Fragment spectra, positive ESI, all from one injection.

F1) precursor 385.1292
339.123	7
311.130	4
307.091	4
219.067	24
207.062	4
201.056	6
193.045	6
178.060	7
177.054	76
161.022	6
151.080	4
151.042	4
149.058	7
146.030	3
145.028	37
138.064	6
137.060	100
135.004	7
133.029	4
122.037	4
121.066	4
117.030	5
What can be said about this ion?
Ion C21H21O7+, likely [M+H]+ of C21H20O7; structure open. Confidence 0.95. It comes off at 285 s.
Peak assignments: m/z 121.066 C8H9O+; m/z 133.029 C8H5O2+; m/z 137.060 C8H9O2+; m/z 145.028 C9H5O2+; m/z 177.054 C10H9O3+; m/z 201.056 C12H9O3+; m/z 339.123 C20H19O5+ (CH2O2 lost)

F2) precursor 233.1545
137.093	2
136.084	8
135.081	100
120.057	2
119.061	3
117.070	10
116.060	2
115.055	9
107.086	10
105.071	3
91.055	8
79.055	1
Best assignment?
The ion is C15H21O2+. Confidence 0.99. It comes off at 368 s.
Ranked candidates for C15H20O2 [M+H]+: CC(C)=CC(=O)CC(C)c1ccc(C)cc1O 9%; Turmeronol A, CC(C)=CC(=O)CC(C)c1ccc(C)c(O)c1 6%; none of these 85%
Peak assignments: m/z 91.055 C7H7+; m/z 107.086 C8H11+; m/z 115.055 C9H7+; m/z 117.070 C9H9+; m/z 135.081 C9H11O+ (C6H10O lost)

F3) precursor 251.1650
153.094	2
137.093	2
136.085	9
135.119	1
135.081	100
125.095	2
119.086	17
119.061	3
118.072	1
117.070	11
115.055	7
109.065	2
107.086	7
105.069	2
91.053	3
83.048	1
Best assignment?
The ion is C15H23O3+. Confidence 1.00. It comes off at 286 s.
Peak assignments: m/z 107.086 C8H11+; m/z 115.055 C9H7+; m/z 117.070 C9H9+; m/z 119.086 C9H11+; m/z 135.081 C9H11O+

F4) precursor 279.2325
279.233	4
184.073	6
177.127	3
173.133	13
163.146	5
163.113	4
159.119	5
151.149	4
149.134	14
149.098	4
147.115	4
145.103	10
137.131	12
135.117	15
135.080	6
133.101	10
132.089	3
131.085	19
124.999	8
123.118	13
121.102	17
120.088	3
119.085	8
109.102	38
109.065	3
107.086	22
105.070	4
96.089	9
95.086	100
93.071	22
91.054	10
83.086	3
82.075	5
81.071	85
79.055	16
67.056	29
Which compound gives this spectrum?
The ion is C18H31O2+. Confidence 1.00. It comes off at 425 s.
Peak assignments: m/z 79.055 C6H7+; m/z 81.071 C6H9+; m/z 91.054 C7H7+; m/z 93.071 C7H9+; m/z 95.086 C7H11+; m/z 107.086 C8H11+; m/z 109.102 C8H13+; m/z 121.102 C9H13+; m/z 123.118 C9H15+; m/z 131.085 C10H11+; m/z 133.101 C10H13+; m/z 135.080 C9H11O+; m/z 135.117 C10H15+; m/z 279.233 precursor

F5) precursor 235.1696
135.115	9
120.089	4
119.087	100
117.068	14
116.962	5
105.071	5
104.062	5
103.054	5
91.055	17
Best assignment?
The ion is C15H23O2+. This ion alone may not settle the call. Confidence 0.97. It comes off at 257 s.
Peak assignments: m/z 91.055 C7H7+; m/z 103.054 C8H7+; m/z 105.071 C8H9+; m/z 119.087 C9H11+

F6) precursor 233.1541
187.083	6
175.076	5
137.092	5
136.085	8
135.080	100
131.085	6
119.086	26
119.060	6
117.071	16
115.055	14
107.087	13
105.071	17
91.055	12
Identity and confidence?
The ion is C15H21O2+. Confidence 0.99. It comes off at 290 s.
Ranked candidates for C15H20O2 [M+H]+: CC(C)=CC(=O)CC(C)c1ccc(C)cc1O 9%; Turmeronol A, CC(C)=CC(=O)CC(C)c1ccc(C)c(O)c1 6%; none of these 85%
Peak assignments: m/z 91.055 C7H7+; m/z 105.071 C8H9+; m/z 115.055 C9H7+; m/z 119.086 C9H11+; m/z 131.085 C10H11+; m/z 135.080 C9H11O+ (C6H10O lost); m/z 175.076 C11H11O2+ (C4H10 lost)

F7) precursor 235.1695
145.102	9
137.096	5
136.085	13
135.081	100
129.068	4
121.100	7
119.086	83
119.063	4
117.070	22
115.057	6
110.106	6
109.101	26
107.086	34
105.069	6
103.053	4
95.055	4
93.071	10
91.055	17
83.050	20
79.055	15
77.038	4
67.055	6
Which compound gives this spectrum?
Ion C15H23O2+, likely [M+H]+ of C15H22O2; structure open. Confidence 0.94. It comes off at 287 s.
Ranked candidates for C15H22O2 [M+H]+: C=C1C=CC(C(C)CC(=O)C=C(C)C)CC1O 16%; none of these 84%
Peak assignments: m/z 67.055 C5H7+; m/z 79.055 C6H7+; m/z 83.050 C5H7O+; m/z 91.055 C7H7+; m/z 93.071 C7H9+; m/z 105.069 C8H9+; m/z 107.086 C8H11+; m/z 109.101 C8H13+; m/z 117.070 C9H9+; m/z 119.086 C9H11+; m/z 121.100 C9H13+; m/z 135.081 C9H11O+; m/z 137.096 C9H13O+ (C6H10O lost); m/z 145.102 C11H13+ (C4H10O2 lost)

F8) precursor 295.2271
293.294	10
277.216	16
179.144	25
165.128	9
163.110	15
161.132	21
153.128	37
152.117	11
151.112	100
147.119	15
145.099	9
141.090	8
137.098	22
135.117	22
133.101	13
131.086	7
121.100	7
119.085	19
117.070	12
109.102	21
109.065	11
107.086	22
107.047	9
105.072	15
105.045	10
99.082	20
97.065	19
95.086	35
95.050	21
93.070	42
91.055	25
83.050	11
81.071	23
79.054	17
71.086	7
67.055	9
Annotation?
The ion is C18H31O3+. Confidence 1.00. It comes off at 437 s.
Peak assignments: m/z 67.055 C5H7+; m/z 71.086 C5H11+; m/z 79.054 C6H7+; m/z 81.071 C6H9+; m/z 83.050 C5H7O+; m/z 91.055 C7H7+; m/z 93.070 C7H9+; m/z 95.050 C6H7O+; m/z 95.086 C7H11+; m/z 97.065 C6H9O+; m/z 99.082 C6H11O+; m/z 107.086 C8H11+; m/z 109.065 C7H9O+; m/z 109.102 C8H13+; m/z 117.070 C9H9+; m/z 119.085 C9H11+; m/z 131.086 C10H11+; m/z 133.101 C10H13+; m/z 135.117 C10H15+; m/z 141.090 C8H13O2+; m/z 151.112 C10H15O+; m/z 153.128 C10H17O+; m/z 161.132 C12H17+; m/z 165.128 C11H17O+; m/z 179.144 C12H19O+; m/z 277.216 C18H29O2+ (H2O lost)

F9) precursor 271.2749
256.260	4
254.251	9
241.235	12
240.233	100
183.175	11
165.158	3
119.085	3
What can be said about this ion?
Ion C16H35N2O+, likely [M+H]+ of C16H34N2O; structure open. Confidence 1.00. It comes off at 344 s.
Ranked candidates for C16H34N2O [M+H]+: N-[3-(methylamino)propyl]dodecanamide, CCCCCCCCCCCC(=O)NCCCNC 30%; N-(3-aminopropyl)-N-methyldodecanamide, CCCCCCCCCCCC(=O)N(C)CCCN 7%; none of these 63%
Peak assignments: m/z 183.175 C12H23O+ (C4H12N2 lost); m/z 240.233 C15H30NO+ (CH5N lost)

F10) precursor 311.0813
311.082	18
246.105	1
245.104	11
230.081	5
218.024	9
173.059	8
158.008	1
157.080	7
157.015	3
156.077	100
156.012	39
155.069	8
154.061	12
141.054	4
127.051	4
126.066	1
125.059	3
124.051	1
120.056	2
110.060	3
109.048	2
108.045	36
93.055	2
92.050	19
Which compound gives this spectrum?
The ion is C12H15N4O4S+. Likely class: Benzene and substituted derivatives. Confidence 1.00. It comes off at 262 s.
Peak assignments: m/z 92.050 C6H6N+; m/z 108.045 C6H6NO+; m/z 127.051 C5H7N2O2+; m/z 154.061 C6H8N3O2+; m/z 156.012 C6H6NO2S+; m/z 156.077 C6H10N3O2+; m/z 218.024 C6H8N3O4S+ (C6H7N lost); m/z 245.104 C12H13N4O2+ (H2O2S lost); m/z 311.082 precursor

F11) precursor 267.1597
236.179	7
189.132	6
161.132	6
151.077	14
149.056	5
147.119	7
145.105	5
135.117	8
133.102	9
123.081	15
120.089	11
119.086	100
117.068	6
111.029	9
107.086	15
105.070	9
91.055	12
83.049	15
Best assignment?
The ion is C15H23O4+. Confidence 0.99. It comes off at 295 s.
Peak assignments: m/z 83.049 C5H7O+; m/z 91.055 C7H7+; m/z 105.070 C8H9+; m/z 107.086 C8H11+; m/z 119.086 C9H11+; m/z 123.081 C8H11O+; m/z 133.102 C10H13+; m/z 135.117 C10H15+

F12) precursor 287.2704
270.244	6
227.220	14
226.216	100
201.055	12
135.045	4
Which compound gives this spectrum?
Ion C16H35N2O2+, likely [M+H]+ of C16H34N2O2; structure open. Confidence 0.99. It comes off at 336 s.
Ranked candidates for C16H34N2O2 [M+H]+: N-[2-(2-hydroxyethylamino)ethyl]dodecanamide, CCCCCCCCCCCC(=O)NCCNCCO 47%; N-(2-aminoethyl)-N-(2-hydroxyethyl)dodecanamide, CCCCCCCCCCCC(=O)N(CCN)CCO 5%; none of these 48%
Peak assignments: m/z 226.216 C14H28NO+ (C2H7NO lost); m/z 270.244 C16H32NO2+ (NH3 lost)

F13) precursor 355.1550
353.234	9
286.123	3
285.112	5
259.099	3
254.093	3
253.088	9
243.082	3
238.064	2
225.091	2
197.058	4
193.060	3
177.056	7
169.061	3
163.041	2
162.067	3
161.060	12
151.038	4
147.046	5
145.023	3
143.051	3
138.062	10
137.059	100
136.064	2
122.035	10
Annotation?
The ion is C21H23O5+. Confidence 0.98. It comes off at 338 s.
Ranked candidates for C21H22O5 [M+H]+: 1,7-bis(4-hydroxy-3-methoxyphenyl)hepta-4,6-dien-3-one, COc1cc(C=CC=CC(=O)CCc2ccc(O)c(OC)c2)ccc1O 23%; none of these 77%
Peak assignments: m/z 137.059 C8H9O2+; m/z 161.060 C10H9O2+; m/z 177.056 C10H9O3+; m/z 253.088 C16H13O3+; m/z 285.112 C17H17O4+ (C4H6O lost)

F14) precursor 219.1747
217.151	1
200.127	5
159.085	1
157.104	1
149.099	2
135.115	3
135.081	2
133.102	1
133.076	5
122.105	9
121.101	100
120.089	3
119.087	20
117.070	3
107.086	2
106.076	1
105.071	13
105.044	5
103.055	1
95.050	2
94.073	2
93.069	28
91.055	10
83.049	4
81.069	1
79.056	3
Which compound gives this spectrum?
The ion is C15H23O+. Likely class: Prenol lipids. Confidence 1.00. It comes off at 349 s.
Ranked candidates for C15H22O [M+H]+: Curlone, C=C1C=CC(C(C)CC(=O)C=C(C)C)CC1 25%; none of these 75%
Peak assignments: m/z 83.049 C5H7O+; m/z 91.055 C7H7+; m/z 93.069 C7H9+; m/z 105.071 C8H9+; m/z 119.087 C9H11+; m/z 121.101 C9H13+ (C6H10O lost)

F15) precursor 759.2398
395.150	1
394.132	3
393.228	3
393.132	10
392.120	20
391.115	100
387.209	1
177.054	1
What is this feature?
The ion is C42H40NaO12+. Confidence 0.96. It comes off at 310 s.
Peak assignments: m/z 391.115 C21H20NaO6+; m/z 393.132 C21H22NaO6+

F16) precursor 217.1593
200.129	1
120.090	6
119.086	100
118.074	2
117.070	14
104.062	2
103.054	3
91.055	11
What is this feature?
The ion is C15H21O+. Confidence 1.00. It comes off at 432 s.
Peak assignments: m/z 91.055 C7H7+; m/z 117.070 C9H9+; m/z 119.086 C9H11+ (C6H10O lost)

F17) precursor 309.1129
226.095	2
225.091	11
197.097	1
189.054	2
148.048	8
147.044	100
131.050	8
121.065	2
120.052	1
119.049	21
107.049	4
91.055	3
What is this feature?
Bisdemethoxycurcumin, C19H16O4, [M+H]+, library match (level 2). SMILES O=C(C=Cc1ccc(O)cc1)CC(=O)C=Cc1ccc(O)cc1. It comes off at 298 s.
Peak assignments: m/z 91.055 C7H7+ benzyl/tropylium; m/z 107.049 C7H7O+; m/z 119.049 C8H7O+; m/z 121.065 C8H9O+; m/z 131.050 C9H7O+; m/z 147.044 C9H7O2+ coumaroyl acylium; m/z 189.054 C11H9O3+; m/z 197.097 C14H13O+; m/z 225.091 C15H13O2+ (C4H4O2 lost)

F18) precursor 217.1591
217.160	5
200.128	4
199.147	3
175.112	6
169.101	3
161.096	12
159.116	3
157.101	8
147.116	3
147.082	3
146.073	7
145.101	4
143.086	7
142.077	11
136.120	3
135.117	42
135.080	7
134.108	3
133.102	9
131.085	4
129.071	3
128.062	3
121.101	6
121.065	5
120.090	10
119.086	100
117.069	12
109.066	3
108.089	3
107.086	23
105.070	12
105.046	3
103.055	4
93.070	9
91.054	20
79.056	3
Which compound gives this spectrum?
The ion is C15H21O+. Likely class: Prenol lipids. Confidence 1.00. It comes off at 272 s.
Peak assignments: m/z 91.054 C7H7+; m/z 93.070 C7H9+; m/z 105.070 C8H9+; m/z 107.086 C8H11+; m/z 119.086 C9H11+ (C6H10O lost); m/z 121.065 C8H9O+ (C7H12 lost); m/z 121.101 C9H13+ (C6H8O lost); m/z 133.102 C10H13+ (C5H8O lost); m/z 135.080 C9H11O+ (C6H10 lost); m/z 135.117 C10H15+ (C5H6O lost); m/z 143.086 C11H11+ (C4H10O lost); m/z 157.101 C12H13+ (C3H8O lost); m/z 161.096 C11H13O+ (C4H8 lost); m/z 175.112 C12H15O+ (C3H6 lost); m/z 217.160 precursor

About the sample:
Source given for the study: food metagenome
MS platform: maXis
Study design: A broad survey of food and beverage samples (plant, animal, fungal, complex foods and drinks) profiled by untargeted LC-MS/MS after a standard ethanol extraction. The design is a reference catalogue of many food types rather than a controlled intervention.
Material: Chicken_or_turkey_broth_bouillon_or_consomme
Food category: food_source_complex
Method: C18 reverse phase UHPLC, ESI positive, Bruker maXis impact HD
Setting: solid material, frozen
Extract: ethanol-water (19:1)
Data set: GFOP - Food - Beverage - Data set 1
Accession: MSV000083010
